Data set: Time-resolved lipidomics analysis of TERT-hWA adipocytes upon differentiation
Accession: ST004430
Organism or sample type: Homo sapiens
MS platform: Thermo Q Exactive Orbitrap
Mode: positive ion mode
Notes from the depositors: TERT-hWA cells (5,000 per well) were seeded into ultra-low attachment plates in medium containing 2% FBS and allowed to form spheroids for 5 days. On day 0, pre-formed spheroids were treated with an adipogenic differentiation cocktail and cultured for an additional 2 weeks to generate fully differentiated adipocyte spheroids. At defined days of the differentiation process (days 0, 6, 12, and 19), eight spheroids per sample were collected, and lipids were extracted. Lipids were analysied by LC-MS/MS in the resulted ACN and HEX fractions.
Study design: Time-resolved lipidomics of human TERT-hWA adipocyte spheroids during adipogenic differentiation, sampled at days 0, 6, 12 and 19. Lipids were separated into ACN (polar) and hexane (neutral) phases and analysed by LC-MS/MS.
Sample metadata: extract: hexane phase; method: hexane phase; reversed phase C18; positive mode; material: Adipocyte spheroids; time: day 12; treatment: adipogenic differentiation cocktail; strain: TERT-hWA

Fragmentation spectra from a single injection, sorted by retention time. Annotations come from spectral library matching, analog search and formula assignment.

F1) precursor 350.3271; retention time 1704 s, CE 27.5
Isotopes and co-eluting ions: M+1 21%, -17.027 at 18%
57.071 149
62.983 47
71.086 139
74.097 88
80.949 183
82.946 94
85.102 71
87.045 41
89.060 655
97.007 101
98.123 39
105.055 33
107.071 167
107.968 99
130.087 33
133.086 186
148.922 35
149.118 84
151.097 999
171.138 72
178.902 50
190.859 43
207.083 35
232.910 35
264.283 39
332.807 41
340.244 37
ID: Ion C19H44NO4+, likely [M+NH4]+ of C19H40O4; structure open. Class: Organooxygen compounds. (p = 0.92).
Peak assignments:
  57.071 C4H9+
  71.086 C5H11+
  85.102 C6H13+
  87.045 C4H7O2+
  107.071 C4H11O3+
  149.118 C7H17O3+
  151.097 C6H15O4+
  171.138 C10H19O2+
Chance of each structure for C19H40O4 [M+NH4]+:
  2-[2-(2-tridecoxyethoxy)ethoxy]ethanol, CCCCCCCCCCCCCOCCOCCOCCO (0.50)
  2-[2-(2-tridecan-2-yloxyethoxy)ethoxy]ethanol, CCCCCCCCCCCC(C)OCCOCCOCCO (0.07)
  2-[2-[2-(11-methyldodecoxy)ethoxy]ethoxy]ethanol, CC(C)CCCCCCCCCCOCCOCCOCCO (0.03)
  something else (0.40)

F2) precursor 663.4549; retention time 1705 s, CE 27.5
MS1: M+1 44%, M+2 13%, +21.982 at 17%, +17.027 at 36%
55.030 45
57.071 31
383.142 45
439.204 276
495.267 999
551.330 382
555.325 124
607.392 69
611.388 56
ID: Tris(2,4-di-tert-butylphenyl)phosphate, C42H63O4P, [M+H]+, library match (level 2). SMILES CC(C)(C)c1ccc(OP(=O)(Oc2ccc(C(C)(C)C)cc2C(C)(C)C)Oc2ccc(C(C)(C)C)cc2C(C)(C)C)c(C(C)(C)C)c1.
Peak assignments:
  383.142 C22H24O4P+
  439.204 C26H32O4P+
  495.267 C30H40O4P+
  551.330 C34H48O4P+
  607.392 C38H56O4P+ (C4H8 lost)

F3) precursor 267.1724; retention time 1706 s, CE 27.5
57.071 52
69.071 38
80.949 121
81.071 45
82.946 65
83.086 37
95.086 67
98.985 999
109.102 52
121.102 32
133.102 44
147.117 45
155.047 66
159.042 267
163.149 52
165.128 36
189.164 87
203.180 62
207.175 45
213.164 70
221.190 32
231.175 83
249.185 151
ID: Ion formula C12H28O4P+; adduct and structure open. (p = 0.98).
Peak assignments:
  57.071 C4H9+
  81.071 C6H9+
  95.086 C7H11+
  98.985 H4O4P+
  109.102 C8H13+
  133.102 C10H13+
  147.117 C11H15+
  155.047 C4H12O4P+
  163.149 C12H19+
Chance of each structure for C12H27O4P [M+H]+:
  Tributyl phosphate, CCCCOP(=O)(OCCCC)OCCCC (0.35)
  Triisobutyl phosphate, CC(C)COP(=O)(OCC(C)C)OCC(C)C (0.13)
  something else (0.52)
